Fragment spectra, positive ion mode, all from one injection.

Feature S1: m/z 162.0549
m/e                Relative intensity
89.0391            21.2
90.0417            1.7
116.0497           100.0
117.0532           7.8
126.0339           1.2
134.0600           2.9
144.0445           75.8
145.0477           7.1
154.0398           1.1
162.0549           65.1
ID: Ion C9H8NO2+, likely [M+H]+ of C9H7NO2; structure open. Confidence 0.98. Retention time: 2.9 min.
Candidates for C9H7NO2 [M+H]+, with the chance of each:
- 0.11 2,4-Quinolinediol, Oc1cc(O)c2ccccc2n1
- 0.06 2,8-Quinolinediol, O=c1ccc2cccc(O)c2[nH]1
- 0.04 quinoline-2,6-diol, Oc1ccc2nc(O)ccc2c1
- 0.04 7-hydroxy-1H-quinolin-2-one, O=c1ccc2ccc(O)cc2[nH]1
- 0.75 not listed
Assigned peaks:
- 89.0391: C7H5+ loss of C2H3NO2
- 116.0497: C8H6N+ loss of CH2O2
- 144.0445: C9H6NO+ loss of H2O
- 162.0549: C9H8NO2+ (precursor)

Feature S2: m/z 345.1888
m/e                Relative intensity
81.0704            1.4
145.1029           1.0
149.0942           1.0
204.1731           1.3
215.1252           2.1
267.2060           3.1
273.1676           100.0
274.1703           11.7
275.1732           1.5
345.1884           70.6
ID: Ion C15H30NaO7+, likely [M+Na]+ of C15H30O7; structure open. Confidence 0.98. Retention time: 3.9 min.
Candidates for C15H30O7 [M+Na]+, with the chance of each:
- 0.22 CC(O)COC(C)COC(C)COC(C)COCCC(=O)O
- 0.12 CC(O)COC(C)COC(C)COC(C)COC(C)C(=O)O (in silico)
- 0.07 CCCCOCCOCCOCCOCCOCCC(=O)O
- 0.59 not listed
Assigned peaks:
- 273.1676: C12H26NaO5+ loss of C3H4O2
- 345.1884: C15H30NaO7+ (precursor)

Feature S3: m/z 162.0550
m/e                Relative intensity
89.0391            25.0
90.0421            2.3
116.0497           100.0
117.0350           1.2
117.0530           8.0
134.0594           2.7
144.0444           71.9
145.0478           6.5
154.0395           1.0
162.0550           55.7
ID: Ion C9H8NO2+, likely [M+H]+ of C9H7NO2; structure open. Likely class: Quinolines and derivatives. Confidence 0.99. Retention time: 2.9 min.
Assigned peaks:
- 89.0391: C7H5+ loss of C2H3NO2
- 116.0497: C8H6N+ loss of CH2O2
- 144.0444: C9H6NO+ loss of H2O
- 162.0550: C9H8NO2+ (precursor)

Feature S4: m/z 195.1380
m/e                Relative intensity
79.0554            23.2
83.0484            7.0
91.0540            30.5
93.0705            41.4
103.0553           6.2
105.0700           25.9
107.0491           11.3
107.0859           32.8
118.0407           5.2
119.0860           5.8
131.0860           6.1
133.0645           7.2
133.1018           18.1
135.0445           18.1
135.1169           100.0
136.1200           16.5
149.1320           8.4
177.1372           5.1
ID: The ion is C12H19O2+. Confidence 1.00. Retention time: 3.2 min.
Candidates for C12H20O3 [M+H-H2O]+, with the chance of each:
- 0.19 CC(=O)OC1CC(C(C)(C)O)CC=C1C
- 0.13 (2-hydroxy-2-methyl-5-prop-1-en-2-ylcyclohexyl) acetate, C=C(C)C1CCC(C)(O)C(OC(C)=O)C1
- 0.68 not listed
Assigned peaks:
- 83.0484: C5H7O+
- 91.0540: C7H7+
- 93.0705: C7H9+
- 103.0553: C8H7+ loss of C4H12O2
- 105.0700: C8H9+ loss of C4H10O2
- 107.0491: C7H7O+ loss of C5H12O
- 107.0859: C8H11+ loss of C4H8O2
- 119.0860: C9H11+ loss of C3H8O2
- 131.0860: C10H11+ loss of C2H8O2
- 133.0645: C9H9O+ loss of C3H10O
- 133.1018: C10H13+ loss of C2H6O2
- 135.1169: C10H15+ loss of C2H4O2
- 149.1320: C11H17+ loss of CH2O2

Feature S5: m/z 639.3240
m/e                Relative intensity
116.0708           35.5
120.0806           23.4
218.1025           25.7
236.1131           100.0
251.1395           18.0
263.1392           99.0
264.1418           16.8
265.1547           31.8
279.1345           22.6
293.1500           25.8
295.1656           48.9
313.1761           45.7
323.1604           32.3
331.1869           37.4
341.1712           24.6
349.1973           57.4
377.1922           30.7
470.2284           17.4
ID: Ion C30H47N4O11+, likely [M+H]+ of C30H46N4O11; structure open. Likely class: Carboxylic acids and derivatives. Confidence 0.91. Retention time: 3.5 min.
Candidates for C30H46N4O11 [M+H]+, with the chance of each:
- 0.09 CC(C)CC(NC(=O)C(NCC(=O)C(O)C(O)C(O)CO)C(C)O)C(=O)NC(Cc1ccccc1)C(=O)N1CCCC1C(=O)O (in silico)
- 0.09 CCC(C)C(NC(=O)C(NCC(=O)C(O)C(O)C(O)CO)C(C)O)C(=O)NC(Cc1ccccc1)C(=O)N1CCCC1C(=O)O (in silico)
- 0.82 not listed
Assigned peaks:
- 116.0708: C5H10NO2+
- 120.0806: C8H10N+
- 218.1025: C9H16NO5+
- 236.1131: C9H18NO6+
- 251.1395: C13H19N2O3+
- 263.1392: C14H19N2O3+
- 265.1547: C14H21N2O3+
- 279.1345: C14H19N2O4+
- 293.1500: C15H21N2O4+
- 295.1656: C15H23N2O4+
- 313.1761: C15H25N2O5+
- 323.1604: C16H23N2O5+
- 331.1869: C15H27N2O6+
- 341.1712: C16H25N2O6+
- 349.1973: C15H29N2O7+
- 377.1922: C16H29N2O8+

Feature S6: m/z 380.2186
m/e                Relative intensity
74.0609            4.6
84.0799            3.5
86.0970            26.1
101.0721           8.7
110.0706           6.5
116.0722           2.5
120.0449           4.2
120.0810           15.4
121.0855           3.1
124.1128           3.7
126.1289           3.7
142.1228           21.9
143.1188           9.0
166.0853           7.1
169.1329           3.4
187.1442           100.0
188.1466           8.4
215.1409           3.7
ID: Ion C19H30N3O5+, likely [M+H]+ of C19H29N3O5; structure open. Likely class: Polypeptides. Confidence 0.96. Retention time: 3.3 min.
Candidates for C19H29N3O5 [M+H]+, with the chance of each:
- 0.44 Thr-Ile-Phe, CCC(C)C(NC(=O)C(N)C(C)O)C(=O)NC(Cc1ccccc1)C(=O)O
- 0.07 Thr-Leu-Phe, CC(C)CC(NC(=O)C(N)C(C)O)C(=O)NC(Cc1ccccc1)C(=O)O
- 0.49 not listed
Assigned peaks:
- 74.0609: C3H8NO+
- 86.0970: C5H12N+
- 110.0706: C5H8N3+
- 120.0449: C7H6NO+
- 120.0810: C8H10N+
- 142.1228: C8H16NO+
- 143.1188: C7H15N2O+
- 187.1442: C9H19N2O2+

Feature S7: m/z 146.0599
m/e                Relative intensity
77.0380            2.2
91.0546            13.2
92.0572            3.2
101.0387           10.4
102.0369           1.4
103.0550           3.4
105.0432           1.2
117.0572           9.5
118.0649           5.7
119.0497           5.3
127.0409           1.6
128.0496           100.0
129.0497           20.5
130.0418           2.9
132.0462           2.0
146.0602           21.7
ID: The ion is C9H8NO+. Likely class: Isoquinolines and derivatives. Possibly formed in the source. Confidence 1.00. Retention time: 2.8 min.
Assigned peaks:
- 91.0546: C7H7+ loss of C2HNO
- 101.0387: C8H5+ loss of CH3NO
- 118.0649: C8H8N+ loss of CO
- 119.0497: C8H7O+ loss of HCN
- 128.0496: C9H6N+ loss of H2O
- 146.0602: C9H8NO+ (precursor)

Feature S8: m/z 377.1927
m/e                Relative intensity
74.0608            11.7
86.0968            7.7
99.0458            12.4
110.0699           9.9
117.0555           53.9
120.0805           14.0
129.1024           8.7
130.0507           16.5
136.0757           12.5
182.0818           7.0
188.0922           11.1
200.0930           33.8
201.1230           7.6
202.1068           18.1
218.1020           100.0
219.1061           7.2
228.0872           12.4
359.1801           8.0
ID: Ion C16H29N2O8+, likely [M+H]+ of C16H28N2O8; structure open. Likely class: Carboxylic acids and derivatives. Confidence 0.93. Retention time: 2.7 min.
Assigned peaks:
- 74.0608: C3H8NO+
- 86.0968: C5H12N+
- 117.0555: C5H9O3+
- 120.0805: C8H10N+
- 129.1024: C6H13N2O+
- 130.0507: C5H8NO3+
- 136.0757: C8H10NO+
- 182.0818: C9H12NO3+
- 188.0922: C8H14NO4+
- 201.1230: C9H17N2O3+
- 202.1068: C9H16NO4+
- 218.1020: C9H16NO5+
- 228.0872: C10H14NO5+
- 359.1801: C16H27N2O7+ loss of H2O

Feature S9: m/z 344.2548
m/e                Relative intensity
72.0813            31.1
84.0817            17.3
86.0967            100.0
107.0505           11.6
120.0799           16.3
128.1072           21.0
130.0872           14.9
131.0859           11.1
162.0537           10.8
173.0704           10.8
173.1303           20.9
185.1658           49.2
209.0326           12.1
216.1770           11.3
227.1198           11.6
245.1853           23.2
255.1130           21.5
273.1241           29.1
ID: The ion is C17H34N3O4+. Confidence 0.92. Retention time: 3.4 min.
Candidates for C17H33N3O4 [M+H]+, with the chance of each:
- 0.10 Leu-Val-Ile, CCC(C)C(NC(=O)C(NC(=O)C(N)CC(C)C)C(C)C)C(=O)O
- 0.04 Val-Ile-Leu, CCC(C)C(NC(=O)C(N)C(C)C)C(=O)NC(CC(C)C)C(=O)O
- 0.04 Val-Ile-Ile, CCC(C)C(NC(=O)C(NC(=O)C(N)C(C)C)C(C)CC)C(=O)O
- 0.04 CCCC(N)C(=O)NC(C(=O)NC(C(=O)O)C(C)CC)C(C)CC (in silico)
- 0.78 not listed
Assigned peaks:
- 72.0813: C4H10N+
- 84.0817: C5H10N+
- 86.0967: C5H12N+
- 128.1072: C7H14NO+
- 130.0872: C6H12NO2+
- 131.0859: C10H11+
- 173.0704: C10H9N2O+
- 185.1658: C10H21N2O+
- 245.1853: C12H25N2O3+ loss of C5H9NO

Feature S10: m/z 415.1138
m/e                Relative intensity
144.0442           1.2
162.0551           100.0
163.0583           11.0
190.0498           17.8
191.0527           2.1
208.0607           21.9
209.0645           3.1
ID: The ion is C20H19N2O8+. Confidence 0.98. Retention time: 2.4 min.
Candidates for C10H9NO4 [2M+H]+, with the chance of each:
- 0.29 2-(6-hydroxy-2-oxo-1,3-dihydroindol-3-yl)acetic acid, O=C(O)CC1C(=O)Nc2cc(O)ccc21
- 0.07 2-(5-hydroxy-2-oxo-1,3-dihydroindol-3-yl)acetic acid, O=C(O)CC1C(=O)Nc2ccc(O)cc21 (in silico)
- 0.03 2-(7-hydroxy-2-oxo-1,3-dihydroindol-3-yl)acetic acid, O=C(O)CC1C(=O)Nc2c(O)cccc21
- 0.03 8-hydroxy-2-oxo-3,4-dihydro-1H-quinoline-4-carboxylic acid, O=C1CC(C(=O)O)c2cccc(O)c2N1
- 0.58 not listed
Assigned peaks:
- 162.0551: C9H8NO2+
- 190.0498: C10H8NO3+
- 208.0607: C10H10NO4+

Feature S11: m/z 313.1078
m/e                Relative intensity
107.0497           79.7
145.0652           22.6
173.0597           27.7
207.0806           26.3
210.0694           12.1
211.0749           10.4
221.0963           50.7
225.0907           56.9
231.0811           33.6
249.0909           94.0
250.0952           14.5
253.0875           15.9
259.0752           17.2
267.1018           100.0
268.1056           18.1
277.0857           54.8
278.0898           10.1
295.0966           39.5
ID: The ion is C18H17O5+. Confidence 1.00. Retention time: 3.8 min.
Assigned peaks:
- 107.0497: C7H7O+
- 145.0652: C10H9O+
- 173.0597: C11H9O2+
- 207.0806: C15H11O+
- 211.0749: C14H11O2+
- 221.0963: C16H13O+ loss of C2H4O4
- 225.0907: C15H13O2+ loss of C3H4O3
- 231.0811: C17H11O+ loss of CH6O4
- 249.0909: C17H13O2+ loss of CH2O2 + H2O
- 253.0875: C16H13O3+ loss of C2H4O2
- 259.0752: C18H11O2+ loss of 3 H2O
- 267.1018: C17H15O3+ loss of CH2O2
- 277.0857: C18H13O3+ loss of 2 H2O
- 295.0966: C18H15O4+ loss of H2O

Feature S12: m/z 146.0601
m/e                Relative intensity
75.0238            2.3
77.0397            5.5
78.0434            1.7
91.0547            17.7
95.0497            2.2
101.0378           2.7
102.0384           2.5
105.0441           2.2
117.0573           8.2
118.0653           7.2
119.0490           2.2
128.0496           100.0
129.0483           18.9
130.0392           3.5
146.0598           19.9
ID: The ion is C9H8NO+. Likely class: Isoquinolines and derivatives. Possibly formed in the source. Confidence 1.00. Retention time: 2.8 min.
Assigned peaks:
- 91.0547: C7H7+ loss of C2HNO
- 118.0653: C8H8N+ loss of CO
- 128.0496: C9H6N+ loss of H2O
- 146.0598: C9H8NO+ (precursor)

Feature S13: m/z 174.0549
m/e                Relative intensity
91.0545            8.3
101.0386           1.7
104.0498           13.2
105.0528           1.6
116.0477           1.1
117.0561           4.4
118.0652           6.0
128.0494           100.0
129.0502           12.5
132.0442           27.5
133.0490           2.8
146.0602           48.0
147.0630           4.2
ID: The ion is C10H8NO2+. Likely class: Indoles and derivatives. Confidence 1.00. Retention time: 2.9 min.
Candidates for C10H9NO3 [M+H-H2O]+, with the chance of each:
- 0.30 (2-oxo-2,3-dihydro-1H-indol-3-yl)acetic acid, O=C(O)CC1C(O)=Nc2ccccc21
- 0.70 not listed
Assigned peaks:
- 91.0545: C7H7+ loss of C3HNO2
- 104.0498: C7H6N+ loss of C3H2O2
- 118.0652: C8H8N+ loss of C2O2
- 128.0494: C9H6N+ loss of CH2O2
- 132.0442: C8H6NO+ loss of C2H2O
- 146.0602: C9H8NO+ loss of CO

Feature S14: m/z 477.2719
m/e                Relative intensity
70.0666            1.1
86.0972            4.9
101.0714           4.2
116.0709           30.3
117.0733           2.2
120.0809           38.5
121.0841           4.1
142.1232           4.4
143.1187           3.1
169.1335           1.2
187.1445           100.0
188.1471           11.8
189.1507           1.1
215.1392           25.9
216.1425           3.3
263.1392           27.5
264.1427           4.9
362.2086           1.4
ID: Ion C24H37N4O6+, likely [M+H]+ of C24H36N4O6; structure open. Likely class: Polypeptides. Confidence 0.99. Retention time: 3.6 min.
Candidates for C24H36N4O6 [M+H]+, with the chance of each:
- 0.13 CCC(C)C(NC(=O)C(N)C(C)O)C(=O)NC(Cc1ccccc1)C(=O)N1CCCC1C(=O)O (in silico)
- 0.08 CC(C)CC(NC(=O)C(N)C(C)O)C(=O)NC(Cc1ccccc1)C(=O)N1CCCC1C(=O)O (in silico)
- 0.79 not listed
Assigned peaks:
- 86.0972: C5H12N+
- 101.0714: C4H9N2O+
- 116.0709: C5H10NO2+
- 120.0809: C8H10N+
- 142.1232: C8H16NO+
- 187.1445: C9H19N2O2+
- 215.1392: C10H19N2O3+
- 263.1392: C14H19N2O3+

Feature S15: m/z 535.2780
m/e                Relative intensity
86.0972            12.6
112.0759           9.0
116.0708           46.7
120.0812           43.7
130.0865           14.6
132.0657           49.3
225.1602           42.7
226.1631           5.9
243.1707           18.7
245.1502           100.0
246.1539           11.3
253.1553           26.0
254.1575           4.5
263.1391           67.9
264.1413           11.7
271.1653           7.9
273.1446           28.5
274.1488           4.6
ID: Ion C26H39N4O8+, likely [M+H]+ of C26H38N4O8; structure open. Likely class: Polypeptides. Confidence 0.93. Retention time: 3.6 min.
Assigned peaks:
- 86.0972: C5H12N+
- 112.0759: C6H10NO+
- 116.0708: C5H10NO2+
- 120.0812: C8H10N+
- 130.0865: C6H12NO2+
- 132.0657: C5H10NO3+
- 225.1602: C12H21N2O2+
- 243.1707: C12H23N2O3+
- 245.1502: C11H21N2O4+
- 253.1553: C13H21N2O3+
- 263.1391: C14H19N2O3+
- 271.1653: C13H23N2O4+
- 273.1446: C12H21N2O5+

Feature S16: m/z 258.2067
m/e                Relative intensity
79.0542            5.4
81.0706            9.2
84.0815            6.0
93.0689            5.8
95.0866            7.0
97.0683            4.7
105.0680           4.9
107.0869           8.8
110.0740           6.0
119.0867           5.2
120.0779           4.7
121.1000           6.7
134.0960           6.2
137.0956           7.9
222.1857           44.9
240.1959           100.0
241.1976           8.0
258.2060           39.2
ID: The ion is C14H28NO3+. Confidence 0.98. Retention time: 3.2 min.
Assigned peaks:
- 79.0542: C6H7+
- 81.0706: C6H9+
- 84.0815: C5H10N+
- 134.0960: C9H12N+
- 137.0956: C9H13O+
- 222.1857: C14H24NO+ loss of 2 H2O
- 240.1959: C14H26NO2+ loss of H2O
- 258.2060: C14H28NO3+ (precursor)

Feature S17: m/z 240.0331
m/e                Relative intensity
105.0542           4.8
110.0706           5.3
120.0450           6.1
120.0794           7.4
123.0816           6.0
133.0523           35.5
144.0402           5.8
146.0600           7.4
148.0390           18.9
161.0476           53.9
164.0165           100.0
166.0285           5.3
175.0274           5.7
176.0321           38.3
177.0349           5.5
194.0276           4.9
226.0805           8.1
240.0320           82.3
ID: Ion C10H10NO4S+, likely [M+H]+ of C10H9NO4S; structure open. Confidence 0.96. Retention time: 2.5 min.
Candidates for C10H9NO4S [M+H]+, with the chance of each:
- 0.46 4-hydroxy-3-methylsulfonyl-1H-quinolin-2-one, CS(=O)(=O)c1c(O)c2ccccc2[nH]c1=O
- 0.54 not listed
Assigned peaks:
- 120.0450: C7H6NO+
- 133.0523: C8H7NO+•
- 146.0600: C9H8NO+ loss of CH2O3S
- 148.0390: C8H6NO2+ loss of C2H4O2S
- 161.0476: C9H7NO2+•
- 164.0165: C8H6NOS+ loss of C2H4O3
- 194.0276: C9H8NO2S+ loss of CH2O2
- 240.0320: C10H10NO4S+ (precursor)

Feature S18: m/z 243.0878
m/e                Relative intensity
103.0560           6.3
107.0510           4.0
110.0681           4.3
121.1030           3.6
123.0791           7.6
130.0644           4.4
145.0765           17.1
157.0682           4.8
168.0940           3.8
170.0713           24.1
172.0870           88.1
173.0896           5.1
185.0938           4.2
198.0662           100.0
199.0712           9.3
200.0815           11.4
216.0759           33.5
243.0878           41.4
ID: lumichrome, Cc1cc2nc3[nH]c(=O)[nH]c(=O)c3nc2cc1C; C12H10N4O2, [M+H]+. No standard was run. Likely class: Pteridines and derivatives. Confidence 0.91. Retention time: 3.7 min.
Candidates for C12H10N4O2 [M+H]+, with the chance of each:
- 0.91 lumichrome, Cc1cc2nc3[nH]c(=O)[nH]c(=O)c3nc2cc1C
- 0.09 not listed
Assigned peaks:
- 130.0644: C9H8N+
- 145.0765: C9H9N2+ loss of C3H2N2O2
- 170.0713: C10H8N3+ loss of C2H3NO2
- 172.0870: C10H10N3+ loss of C2HNO2
- 198.0662: C11H8N3O+ loss of CH3NO
- 200.0815: C11H10N3O+ loss of HNCO
- 243.0878: C12H11N4O2+ (precursor)

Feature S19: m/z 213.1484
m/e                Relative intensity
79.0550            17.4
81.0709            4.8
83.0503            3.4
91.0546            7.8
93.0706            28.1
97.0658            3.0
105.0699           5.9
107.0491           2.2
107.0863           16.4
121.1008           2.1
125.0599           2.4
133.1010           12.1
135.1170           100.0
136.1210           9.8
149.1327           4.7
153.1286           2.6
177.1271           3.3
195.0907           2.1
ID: The ion is C12H21O3+. Confidence 1.00. Retention time: 3.2 min.
Candidates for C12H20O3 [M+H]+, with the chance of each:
- 0.19 Dihydrojasmonic Acid, CCCCCC1C(=O)CCC1CC(=O)O
- 0.81 not listed
Assigned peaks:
- 79.0550: C6H7+
- 81.0709: C6H9+
- 91.0546: C7H7+
- 93.0706: C7H9+
- 105.0699: C8H9+
- 107.0863: C8H11+
- 133.1010: C10H13+ loss of C2H8O3
- 135.1170: C10H15+ loss of C2H6O3
- 149.1327: C11H17+ loss of CH2O2 + H2O

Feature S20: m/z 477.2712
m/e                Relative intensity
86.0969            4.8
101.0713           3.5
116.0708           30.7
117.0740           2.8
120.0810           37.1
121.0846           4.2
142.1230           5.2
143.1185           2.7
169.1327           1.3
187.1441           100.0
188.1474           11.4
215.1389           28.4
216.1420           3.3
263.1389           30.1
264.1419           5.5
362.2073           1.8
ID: Ion C24H37N4O6+, likely [M+H]+ of C24H36N4O6; structure open. Likely class: Polypeptides. Confidence 0.99. Retention time: 3.6 min.
Candidates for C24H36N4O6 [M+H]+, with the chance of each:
- 0.13 CCC(C)C(NC(=O)C(N)C(C)O)C(=O)NC(Cc1ccccc1)C(=O)N1CCCC1C(=O)O (in silico)
- 0.08 CC(C)CC(NC(=O)C(N)C(C)O)C(=O)NC(Cc1ccccc1)C(=O)N1CCCC1C(=O)O (in silico)
- 0.79 not listed
Assigned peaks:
- 86.0969: C5H12N+
- 116.0708: C5H10NO2+
- 120.0810: C8H10N+
- 142.1230: C8H16NO+
- 187.1441: C9H19N2O2+
- 215.1389: C10H19N2O3+
- 263.1389: C14H19N2O3+

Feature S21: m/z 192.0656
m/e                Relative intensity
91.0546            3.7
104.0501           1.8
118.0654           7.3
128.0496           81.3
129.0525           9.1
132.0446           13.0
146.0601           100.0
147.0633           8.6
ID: (2-oxo-2,3-dihydro-1H-indol-3-yl)acetic acid, C10H9NO3, [M+H]+, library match (level 2). SMILES OC(=O)CC1C(=O)Nc2ccccc21 The isomer 2-oxo-1,2,3,4-tetrahydroquinoline-4-carboxylic acid (O=C1CC(C(=O)O)c2ccccc2N1) fits about as well. (Indoles and derivatives). Retention time: 2.8 min.
Assigned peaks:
- 91.0546: C7H7+
- 104.0501: C7H6N+ loss of C3H4O3
- 118.0654: C8H8N+ loss of C2H2O3
- 128.0496: C9H6N+ loss of CH2O2 + H2O
- 132.0446: C8H6NO+ loss of C2H4O2
- 146.0601: C9H8NO+ loss of CH2O2

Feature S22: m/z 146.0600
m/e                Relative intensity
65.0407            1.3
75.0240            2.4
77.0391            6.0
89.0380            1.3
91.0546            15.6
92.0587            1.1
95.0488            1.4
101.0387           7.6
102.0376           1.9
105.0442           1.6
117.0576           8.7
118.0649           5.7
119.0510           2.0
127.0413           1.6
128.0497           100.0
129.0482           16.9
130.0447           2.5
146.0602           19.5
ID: The ion is C9H8NO+. Likely class: Isoquinolines and derivatives. Possibly formed in the source. Confidence 1.00. Retention time: 2.9 min.
Assigned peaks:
- 77.0391: C6H5+ loss of C3H3NO
- 91.0546: C7H7+ loss of C2HNO
- 101.0387: C8H5+ loss of CH3NO
- 118.0649: C8H8N+ loss of CO
- 128.0497: C9H6N+ loss of H2O
- 146.0602: C9H8NO+ (precursor)

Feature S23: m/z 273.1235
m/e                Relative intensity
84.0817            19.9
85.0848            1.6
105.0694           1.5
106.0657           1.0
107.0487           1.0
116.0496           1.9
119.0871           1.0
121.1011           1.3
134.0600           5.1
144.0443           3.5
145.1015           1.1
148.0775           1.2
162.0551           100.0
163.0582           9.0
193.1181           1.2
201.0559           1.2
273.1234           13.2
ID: C15H17N2O3+ fits the precursor and fragments; [M+H]+ of C15H16N2O3. Structure not assigned. Retention time: 3.5 min.
Assigned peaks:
- 84.0817: C5H10N+
- 134.0600: C8H8NO+
- 162.0551: C9H8NO2+
- 273.1234: C15H17N2O3+ (precursor)

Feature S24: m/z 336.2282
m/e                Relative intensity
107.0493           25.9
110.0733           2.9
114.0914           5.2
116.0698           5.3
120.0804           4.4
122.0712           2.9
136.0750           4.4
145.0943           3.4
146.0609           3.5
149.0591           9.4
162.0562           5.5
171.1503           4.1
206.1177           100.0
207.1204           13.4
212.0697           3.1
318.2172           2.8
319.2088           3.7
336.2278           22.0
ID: Ion C18H30N3O3+, likely [M+H]+ of C18H29N3O3; structure open. Likely class: Phenols. Confidence 0.94. Retention time: 2.4 min.
Candidates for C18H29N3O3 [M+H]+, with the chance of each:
- 0.22 CC(=O)NCCCCNCCCNC(=O)CCc1ccc(O)cc1 (in silico)
- 0.78 not listed
Assigned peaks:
- 107.0493: C7H7O+
- 114.0914: C6H12NO+
- 116.0698: C5H10NO2+
- 120.0804: C8H10N+
- 136.0750: C8H10NO+
- 149.0591: C9H9O2+
- 171.1503: C9H19N2O+
- 206.1177: C12H16NO2+
- 336.2278: C18H30N3O3+ (precursor)

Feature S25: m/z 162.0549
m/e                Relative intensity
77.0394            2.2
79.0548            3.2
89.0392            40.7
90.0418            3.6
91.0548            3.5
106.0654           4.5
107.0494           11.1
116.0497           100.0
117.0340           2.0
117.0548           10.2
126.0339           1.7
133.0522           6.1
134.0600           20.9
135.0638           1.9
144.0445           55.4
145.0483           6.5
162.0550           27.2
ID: The ion is C9H8NO2+. Likely class: Quinolines and derivatives. Confidence 1.00. Retention time: 2.3 min.
Assigned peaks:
- 89.0392: C7H5+ loss of C2H3NO2
- 106.0654: C7H8N+ loss of C2O2
- 107.0494: C7H7O+ loss of C2HNO
- 116.0497: C8H6N+ loss of CH2O2
- 134.0600: C8H8NO+ loss of CO
- 144.0445: C9H6NO+ loss of H2O
- 162.0550: C9H8NO2+ (precursor)

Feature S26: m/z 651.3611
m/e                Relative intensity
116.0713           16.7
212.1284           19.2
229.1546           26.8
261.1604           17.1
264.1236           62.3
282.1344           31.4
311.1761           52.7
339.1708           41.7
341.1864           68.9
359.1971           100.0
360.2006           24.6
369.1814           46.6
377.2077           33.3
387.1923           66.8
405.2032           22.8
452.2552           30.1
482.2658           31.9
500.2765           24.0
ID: Ion C32H51N4O10+, likely [M+H]+ of C32H50N4O10; structure open. Likely class: Carboxylic acids and derivatives. Confidence 0.94. Retention time: 3.9 min.
Candidates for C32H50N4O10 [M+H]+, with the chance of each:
- 0.18 CC(C)CC(NC(=O)C(Cc1ccccc1)NCC(=O)C(O)C(O)C(O)CO)C(=O)NC(CC(C)C)C(=O)N1CCCC1C(=O)O (in silico)
- 0.82 not listed
Assigned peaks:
- 116.0713: C5H10NO2+
- 212.1284: C11H18NO3+
- 229.1546: C11H21N2O3+
- 261.1604: C15H21N2O2+
- 264.1236: C14H18NO4+
- 282.1344: C14H20NO5+
- 311.1761: C19H23N2O2+
- 339.1708: C20H23N2O3+
- 341.1864: C20H25N2O3+
- 359.1971: C20H27N2O4+
- 369.1814: C21H25N2O4+
- 377.2077: C20H29N2O5+
- 387.1923: C21H27N2O5+
- 405.2032: C21H29N2O6+
- 452.2552: C28H36O5+•
- 482.2658: C29H38O6+•
- 500.2765: C27H38N3O6+

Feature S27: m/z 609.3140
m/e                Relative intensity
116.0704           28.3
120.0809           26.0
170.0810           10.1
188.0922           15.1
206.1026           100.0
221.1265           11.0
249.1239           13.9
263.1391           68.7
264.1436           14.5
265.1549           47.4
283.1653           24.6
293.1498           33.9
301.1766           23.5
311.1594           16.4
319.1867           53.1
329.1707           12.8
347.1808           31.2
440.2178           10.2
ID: Ion C29H45N4O10+, likely [M+H]+ of C29H44N4O10; structure open. Likely class: Carboxylic acids and derivatives. Confidence 0.91. Retention time: 3.5 min.
Assigned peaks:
- 116.0704: C5H10NO2+
- 120.0809: C8H10N+
- 170.0810: C8H12NO3+
- 188.0922: C8H14NO4+
- 206.1026: C8H16NO5+
- 249.1239: C13H17N2O3+
- 263.1391: C14H19N2O3+
- 265.1549: C14H21N2O3+
- 283.1653: C14H23N2O4+
- 293.1498: C15H21N2O4+
- 301.1766: C14H25N2O5+
- 311.1594: C15H23N2O5+
- 319.1867: C14H27N2O6+
- 329.1707: C15H25N2O6+
- 347.1808: C15H27N2O7+

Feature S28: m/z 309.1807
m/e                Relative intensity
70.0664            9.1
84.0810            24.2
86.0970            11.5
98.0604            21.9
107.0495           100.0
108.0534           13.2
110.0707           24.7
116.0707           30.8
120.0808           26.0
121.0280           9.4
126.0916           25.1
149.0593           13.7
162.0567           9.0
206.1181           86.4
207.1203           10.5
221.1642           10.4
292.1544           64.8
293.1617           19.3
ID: The ion is C16H25N2O4+. Confidence 0.91. Retention time: 2.5 min.
Assigned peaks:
- 84.0810: C5H10N+
- 86.0970: C5H12N+
- 98.0604: C5H8NO+
- 107.0495: C7H7O+
- 116.0707: C5H10NO2+
- 120.0808: C8H10N+
- 121.0280: C7H5O2+
- 126.0916: C7H12NO+
- 149.0593: C9H9O2+
- 206.1181: C12H16NO2+
- 221.1642: C13H21N2O+ loss of C3H4O3
- 292.1544: C16H22NO4+ loss of NH3
- 293.1617: C16H23NO4+•

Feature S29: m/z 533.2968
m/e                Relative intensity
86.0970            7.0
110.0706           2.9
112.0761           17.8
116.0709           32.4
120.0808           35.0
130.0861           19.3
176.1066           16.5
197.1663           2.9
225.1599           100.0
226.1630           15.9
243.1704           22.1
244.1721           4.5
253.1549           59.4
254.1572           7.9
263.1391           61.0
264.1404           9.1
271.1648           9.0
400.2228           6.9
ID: Ion C27H41N4O7+, likely [M+H]+ of C27H40N4O7; structure open. Confidence 0.93. Retention time: 3.5 min.
Assigned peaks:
- 86.0970: C5H12N+
- 112.0761: C6H10NO+
- 116.0709: C5H10NO2+
- 120.0808: C8H10N+
- 130.0861: C6H12NO2+
- 176.1066: C11H14NO+
- 225.1599: C12H21N2O2+
- 243.1704: C12H23N2O3+
- 253.1549: C13H21N2O3+
- 263.1391: C14H19N2O3+
- 271.1648: C13H23N2O4+
- 400.2228: C22H30N3O4+

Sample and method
Species: Mus musculus
Instrument: maXis
Preparation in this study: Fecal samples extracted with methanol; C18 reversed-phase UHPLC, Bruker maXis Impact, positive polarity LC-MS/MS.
Extract: methanol
Method: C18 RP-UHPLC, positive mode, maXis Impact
Material: feces
Dataset: SEED Mouse Fecal
Keywords: mouse, fecal, SEED
